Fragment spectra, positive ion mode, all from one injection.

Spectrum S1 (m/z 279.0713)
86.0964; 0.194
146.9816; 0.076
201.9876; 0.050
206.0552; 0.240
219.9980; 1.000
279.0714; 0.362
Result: Ion C7H17N2NaO6P+, likely [M+Na]+ of C7H17N2O6P; structure open. Elutes at 91 s.
Chance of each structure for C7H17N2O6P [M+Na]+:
  C[N+](C)(C)CCOP(=O)([O-])OCC(=O)NO (in silico): 10%
  other: 90%
Peaks:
  279.0714 precursor
  219.9980 C4H8NNaO6P+ (loss of C3H9N)
  206.0552 C5H14NNaO4P+ (loss of C2H3NO2)
  146.9816 C2H5NaO4P+ (loss of C5H12N2O2)
  86.0964 C5H12N+ (loss of C2H5NNaO6P)

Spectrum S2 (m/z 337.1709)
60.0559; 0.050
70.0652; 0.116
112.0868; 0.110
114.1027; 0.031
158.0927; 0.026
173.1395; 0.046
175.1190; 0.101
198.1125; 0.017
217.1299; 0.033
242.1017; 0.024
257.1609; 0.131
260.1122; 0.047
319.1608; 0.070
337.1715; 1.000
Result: Ion C12H25N4O7+, likely [M+H]+ of C12H24N4O7; structure open. Elutes at 96 s.
Chance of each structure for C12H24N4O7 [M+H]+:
  N2-Fructopyranosylarginine, N=C(N)NCCCC(NCC1(O)OCC(O)C(O)C1O)C(=O)O: 22%
  NC(N)=NCCCC(NCC(=O)C(O)C(O)C(O)CO)C(=O)O: 9%
  NC(N)=NCCCC(NC1C(O)OC(CO)C(O)C1O)C(=O)O: 5%
  other: 64%
Peaks:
  337.1715 precursor
  319.1608 C12H23N4O6+ (loss of H2O)
  260.1122 C11H18NO6+ (loss of CH7N3O)
  257.1609 C11H21N4O3+ (loss of CH4O4)
  242.1017 C11H16NO5+ (loss of CH9N3O2)
  217.1299 C8H17N4O3+ (loss of C4H8O4)
  198.1125 C10H16NO3+ (loss of C2H9N3O4)
  175.1190 C6H15N4O2+ (loss of C6H10O5)
  173.1395 C7H17N4O+ (loss of C5H8O6)
  158.0927 C6H12N3O2+ (loss of C6H13NO5)
  114.1027 C5H12N3+
  112.0868 C5H10N3+
  70.0652 C4H8N+

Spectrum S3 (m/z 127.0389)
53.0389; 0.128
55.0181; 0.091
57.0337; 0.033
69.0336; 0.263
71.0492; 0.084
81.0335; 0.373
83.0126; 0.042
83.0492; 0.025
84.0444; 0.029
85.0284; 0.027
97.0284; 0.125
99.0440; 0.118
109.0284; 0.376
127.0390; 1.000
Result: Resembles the [M+H-H2O]+ spectrum of Monomethyl glutaric acid (COC(=O)CCCC(=O)O, m/z 129.0546); the precursor differs by -H2. 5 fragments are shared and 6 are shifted. That gives C6H7O3+. The formula is firmer than the structure. Elutes at 99 s.
Peaks:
  127.0390 precursor
  109.0284 C6H5O2+ (loss of H2O)
  99.0440 C5H7O2+ (loss of CO)
  97.0284 C5H5O2+ (loss of CH2O)
  85.0284 C4H5O2+ (loss of C2H2O)
  83.0492 C5H7O+ (loss of CO2)
  83.0126 C4H3O2+ (loss of C2H4O)
  81.0335 C5H5O+ (loss of CH2O2)
  71.0492 C4H7O+ (loss of C2O2)
  69.0336 C4H5O+ (loss of C2H2O2)
  57.0337 C3H5O+ (loss of C3H2O2)
  55.0181 C3H3O+ (loss of C3H4O2)
  53.0389 C4H5+ (loss of C2H2O3)

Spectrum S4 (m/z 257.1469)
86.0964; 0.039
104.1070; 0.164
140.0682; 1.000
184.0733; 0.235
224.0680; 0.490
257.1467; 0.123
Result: The ion is C10H22N2NaO4+. Elutes at 99 s.
Peaks:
  257.1467 precursor
  140.0682 C5H11NNaO2+ (loss of C5H11NO2)
  104.1070 C5H14NO+ (loss of C5H8NNaO3)

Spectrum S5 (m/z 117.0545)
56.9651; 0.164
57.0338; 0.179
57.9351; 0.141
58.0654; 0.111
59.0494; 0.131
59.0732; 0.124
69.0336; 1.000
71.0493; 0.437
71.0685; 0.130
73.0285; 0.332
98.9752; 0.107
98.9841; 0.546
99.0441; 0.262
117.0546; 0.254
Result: The ion is C5H9O3+. Elutes at 100 s.
Peaks:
  117.0546 precursor
  99.0441 C5H7O2+ (loss of H2O)
  73.0285 C3H5O2+ (loss of C2H4O)
  71.0493 C4H7O+ (loss of CH2O2)
  69.0336 C4H5O+ (loss of CH4O2)
  59.0494 C3H7O+ (loss of C2H2O2)
  57.0338 C3H5O+ (loss of C2H4O2)

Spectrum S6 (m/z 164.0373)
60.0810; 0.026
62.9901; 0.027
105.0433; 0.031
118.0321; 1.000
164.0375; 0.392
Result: The ion is C5H10NO3S+. Likely class: Carboxylic acids and derivatives. Elutes at 103 s.
Chance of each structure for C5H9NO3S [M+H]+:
  1-oxo-1,4-thiazinane-3-carboxylic acid, O=C(O)C1C[S+]([O-])CCN1: 7%
  2-amino-4-formylsulfanylbutanoic acid, NC(CCSC=O)C(=O)O: 5%
  other: 88%
Peaks:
  164.0375 precursor
  118.0321 C4H8NOS+ (loss of CH2O2)

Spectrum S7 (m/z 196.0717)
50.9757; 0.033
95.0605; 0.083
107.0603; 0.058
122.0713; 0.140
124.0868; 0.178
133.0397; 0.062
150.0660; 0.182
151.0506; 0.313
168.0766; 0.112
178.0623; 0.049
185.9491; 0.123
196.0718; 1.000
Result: Ion C8H10N3O3+, likely [M+H]+ of C8H9N3O3; structure open. Likely class: Carboxylic acids and derivatives. Elutes at 139 s.
Peaks:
  196.0718 precursor
  168.0766 C7H10N3O2+ (loss of CO)
  151.0506 C7H7N2O2+ (loss of CH3NO)
  150.0660 C7H8N3O+ (loss of CH2O2)
  133.0397 C7H5N2O+ (loss of CH5NO2)
  124.0868 C6H10N3+ (loss of C2O3)
  122.0713 C6H8N3+ (loss of C2H2O3)
  107.0603 C6H7N2+ (loss of C2H3NO3)
  95.0605 C5H7N2+ (loss of C3H3NO3)

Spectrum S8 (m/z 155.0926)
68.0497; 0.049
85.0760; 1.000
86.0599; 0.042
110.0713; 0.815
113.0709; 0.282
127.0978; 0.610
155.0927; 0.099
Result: Ion C6H11N4O+, likely [M+H]+ of C6H10N4O; structure open. Elutes at 156 s.
Peaks:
  155.0927 precursor
  127.0978 C5H11N4+ (loss of CO)
  113.0709 C5H9N2O+ (loss of CH2N2)
  110.0713 C5H8N3+ (loss of CH3NO)
  86.0599 C4H8NO+ (loss of C2H3N3)
  85.0760 C4H9N2+ (loss of C2H2N2O)
  68.0497 C4H6N+ (loss of C2H5N3O)

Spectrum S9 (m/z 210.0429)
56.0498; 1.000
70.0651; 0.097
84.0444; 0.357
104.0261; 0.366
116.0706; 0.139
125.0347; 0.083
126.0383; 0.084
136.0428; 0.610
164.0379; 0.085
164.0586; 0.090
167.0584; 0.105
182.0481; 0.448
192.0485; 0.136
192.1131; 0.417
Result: Ion C6H12NO5S+, likely [M+H]+ of C6H11NO5S; structure open. Elutes at 160 s.
Chance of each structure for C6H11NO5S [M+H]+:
  2-formamido-4-methylsulfonylbutanoic acid, CS(=O)(=O)CCC(NC=O)C(=O)O (in silico): 22%
  other: 78%
Peaks:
  182.0481 C5H12NO4S+ (loss of CO)
  164.0379 C5H10NO3S+ (loss of CH2O2)
  136.0428 C4H10NO2S+ (loss of C2H2O3)
  116.0706 C5H10NO2+ (loss of CH2O3S)
  84.0444 C4H6NO+ (loss of C2H6O4S)
  70.0651 C4H8N+ (loss of C2H4O5S)
  56.0498 C3H6N+ (loss of C3H6O5S)

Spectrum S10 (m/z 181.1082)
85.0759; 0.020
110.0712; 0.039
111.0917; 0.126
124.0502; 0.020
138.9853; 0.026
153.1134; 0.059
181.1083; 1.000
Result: The ion is C8H13N4O+. Elutes at 228 s.
Peaks:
  181.1083 precursor
  153.1134 C7H13N4+ (loss of CO)
  124.0502 C5H6N3O+ (loss of C3H7N)
  111.0917 C6H11N2+ (loss of C2H2N2O)
  110.0712 C5H8N3+ (loss of C3H5NO)
  85.0759 C4H9N2+ (loss of C4H4N2O)

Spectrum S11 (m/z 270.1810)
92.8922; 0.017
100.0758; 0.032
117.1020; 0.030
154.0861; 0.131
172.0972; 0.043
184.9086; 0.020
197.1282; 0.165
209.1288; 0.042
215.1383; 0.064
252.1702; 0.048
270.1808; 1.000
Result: The ion is C13H24N3O3+. Elutes at 229 s.
Peaks:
  270.1808 precursor
  252.1702 C13H22N3O2+ (loss of H2O)
  215.1383 C10H19N2O3+ (loss of C3H5N)
  209.1288 C11H17N2O2+ (loss of C2H7NO)
  197.1282 C10H17N2O2+ (loss of C3H7NO)
  172.0972 C8H14NO3+ (loss of C5H10N2)
  154.0861 C8H12NO2+ (loss of C5H12N2O)
  117.1020 C5H13N2O+ (loss of C8H11NO2)
  100.0758 C5H10NO+ (loss of C8H14N2O2)

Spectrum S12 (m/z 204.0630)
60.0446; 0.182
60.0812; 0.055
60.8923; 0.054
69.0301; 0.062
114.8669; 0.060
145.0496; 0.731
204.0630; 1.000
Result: Ion C9H11NNaO3+, likely [M+Na]+ of C9H11NO3; structure open. Elutes at 267 s.
Chance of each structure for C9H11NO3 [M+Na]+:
  Styramate, NC(=O)OCC(O)c1ccccc1: 10%
  other: 90%
Peaks:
  204.0630 precursor
  145.0496 C7H8NNaO+•
  69.0301 C2H6NaO+ (loss of C7H5NO2)
  60.0446 C2H6NO+ (loss of C7H5NaO2)

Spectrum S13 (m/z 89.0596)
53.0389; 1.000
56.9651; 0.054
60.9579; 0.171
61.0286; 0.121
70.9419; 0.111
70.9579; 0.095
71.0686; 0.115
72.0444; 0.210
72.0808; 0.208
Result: Ion C4H9O2+, likely [M+H]+ of C4H8O2; structure open. Likely class: Organooxygen compounds. Elutes at 284 s.
Chance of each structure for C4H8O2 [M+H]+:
  cyclobutane-1,2-diol, OC1CCC1O: 14%
  cyclobutane-1,3-diol, OC1CC(O)C1: 6%
  3-methylcyclopropane-1,2-diol, CC1C(O)C1O: 3%
  other: 77%
Peaks:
  61.0286 C2H5O2+ (loss of C2H4)
  53.0389 C4H5+ (loss of 2 H2O)

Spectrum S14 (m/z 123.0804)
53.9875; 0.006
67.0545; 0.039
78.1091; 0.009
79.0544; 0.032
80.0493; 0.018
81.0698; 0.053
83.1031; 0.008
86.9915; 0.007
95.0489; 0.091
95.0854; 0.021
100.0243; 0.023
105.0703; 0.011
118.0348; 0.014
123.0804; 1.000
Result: The ion is C8H11O+. Elutes at 398 s.
Peaks:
  123.0804 precursor
  105.0703 C8H9+ (loss of H2O)
  95.0854 C7H11+ (loss of CO)
  95.0489 C6H7O+ (loss of C2H4)
  81.0698 C6H9+ (loss of C2H2O)
  79.0544 C6H7+ (loss of C2H4O)
  67.0545 C5H7+ (loss of C3H4O)

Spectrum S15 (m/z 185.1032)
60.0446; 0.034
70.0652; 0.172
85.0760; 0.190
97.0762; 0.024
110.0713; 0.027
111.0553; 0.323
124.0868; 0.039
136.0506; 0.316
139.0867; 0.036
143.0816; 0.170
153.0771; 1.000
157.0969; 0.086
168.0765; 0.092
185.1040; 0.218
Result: Ion C7H13N4O2+, likely [M+H]+ of C7H12N4O2; structure open. Elutes at 399 s.
Peaks:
  185.1040 precursor
  168.0765 C7H10N3O2+ (loss of NH3)
  153.0771 C6H9N4O+ (loss of CH4O)
  143.0816 C6H11N2O2+ (loss of CH2N2)
  136.0506 C6H6N3O+ (loss of CH7NO)
  111.0553 C5H7N2O+ (loss of C2H6N2O)
  85.0760 C4H9N2+ (loss of C3H4N2O2)
  70.0652 C4H8N+ (loss of C3H5N3O2)

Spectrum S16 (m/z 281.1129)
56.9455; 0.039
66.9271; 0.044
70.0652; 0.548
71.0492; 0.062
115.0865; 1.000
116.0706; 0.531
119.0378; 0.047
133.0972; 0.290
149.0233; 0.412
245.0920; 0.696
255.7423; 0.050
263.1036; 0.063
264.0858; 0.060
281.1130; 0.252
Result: Ion C13H17N2O5+, likely [M+H]+ of C13H16N2O5; structure open. Likely class: Benzene and substituted derivatives. Elutes at 410 s.
Chance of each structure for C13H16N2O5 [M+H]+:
  NCCCC(NC(=O)c1ccccc1C(=O)O)C(=O)O: 21%
  other: 79%
Peaks:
  281.1130 precursor
  264.0858 C13H14NO5+ (loss of NH3)
  245.0920 C13H13N2O3+ (loss of 2 H2O)
  149.0233 C8H5O3+ (loss of C5H12N2O2)
  133.0972 C5H13N2O2+ (loss of C8H4O3)
  116.0706 C5H10NO2+ (loss of C8H7NO3)
  115.0865 C5H11N2O+ (loss of C8H6O4)
  71.0492 C4H7O+
  70.0652 C4H8N+

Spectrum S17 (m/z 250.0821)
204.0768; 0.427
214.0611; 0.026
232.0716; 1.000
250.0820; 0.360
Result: Ion C11H12N3O4+, likely [M+H]+ of C11H11N3O4; structure open. Elutes at 415 s.
Chance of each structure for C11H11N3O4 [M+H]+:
  CC(C)c1cc(C(=O)O)nc2[nH]c(=O)[nH]c(=O)c12: 21%
  other: 79%
Peaks:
  250.0820 precursor
  232.0716 C11H10N3O3+ (loss of H2O)
  204.0768 C10H10N3O2+ (loss of CH2O2)

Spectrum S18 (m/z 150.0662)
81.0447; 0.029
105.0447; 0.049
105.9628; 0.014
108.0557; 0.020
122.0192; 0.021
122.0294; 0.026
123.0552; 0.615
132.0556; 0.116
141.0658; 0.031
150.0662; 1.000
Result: Ion C7H8N3O+, likely [M+H]+ of C7H7N3O; structure open. Elutes at 450 s.
Peaks:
  150.0662 precursor
  132.0556 C7H6N3+ (loss of H2O)
  123.0552 C6H7N2O+ (loss of HCN)
  105.0447 C6H5N2+ (loss of CH3NO)
  81.0447 C4H5N2+ (loss of C3H3NO)

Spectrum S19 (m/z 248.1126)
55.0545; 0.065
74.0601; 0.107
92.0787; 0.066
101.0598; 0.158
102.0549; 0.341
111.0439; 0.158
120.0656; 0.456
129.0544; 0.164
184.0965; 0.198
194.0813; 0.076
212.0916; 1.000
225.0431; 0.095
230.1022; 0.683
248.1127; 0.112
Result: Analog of Glu-Thr (CC(O)C(N=C(O)C(N)CCC(=O)O)C(=O)O); mass difference -0.9952, +CH -N. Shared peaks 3, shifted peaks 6. So [M+H]+ of C10H17NO6. The formula is firmer than the structure. Elutes at 457 s.
Peaks:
  248.1127 precursor
  230.1022 C10H16NO5+ (loss of H2O)
  212.0916 C10H14NO4+ (loss of 2 H2O)
  194.0813 C10H12NO3+ (loss of 3 H2O)
  184.0965 C9H14NO3+ (loss of CH2O2 + H2O)
  129.0544 C6H9O3+ (loss of C4H9NO3)
  120.0656 C4H10NO3+ (loss of C6H8O3)
  102.0549 C4H8NO2+ (loss of C6H10O4)
  101.0598 C5H9O2+ (loss of C5H9NO4)
  74.0601 C3H8NO+ (loss of C7H10O5)
  55.0545 C4H7+ (loss of C6H11NO6)

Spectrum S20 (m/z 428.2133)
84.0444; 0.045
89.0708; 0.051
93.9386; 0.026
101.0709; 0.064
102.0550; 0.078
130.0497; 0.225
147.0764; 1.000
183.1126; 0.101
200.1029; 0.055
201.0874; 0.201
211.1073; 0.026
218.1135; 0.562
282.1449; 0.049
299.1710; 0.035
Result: Ion C18H30N5O7+, likely [M+H]+ of C18H29N5O7; structure open. Elutes at 460 s.
Chance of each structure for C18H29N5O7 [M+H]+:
  CC(NC(=O)C(NC(=O)C1CCC(=O)N1)C(C)C)C(=O)NC(CCC(N)=O)C(=O)O (in silico): 14%
  other: 86%
Peaks:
  282.1449 C13H20N3O4+ (loss of C5H10N2O3)
  218.1135 C8H16N3O4+
  201.0874 C8H13N2O4+
  200.1029 C8H14N3O3+
  183.1126 C9H15N2O2+
  147.0764 C5H11N2O3+
  130.0497 C5H8NO3+
  102.0550 C4H8NO2+
  101.0709 C4H9N2O+
  89.0708 C3H9N2O+
  84.0444 C4H6NO+

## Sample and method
Species: Homo sapiens
This injection: material: serum (reference material SRM 909c); method: LC-MS/MS positive, data-dependent MS2 setting IE0
Data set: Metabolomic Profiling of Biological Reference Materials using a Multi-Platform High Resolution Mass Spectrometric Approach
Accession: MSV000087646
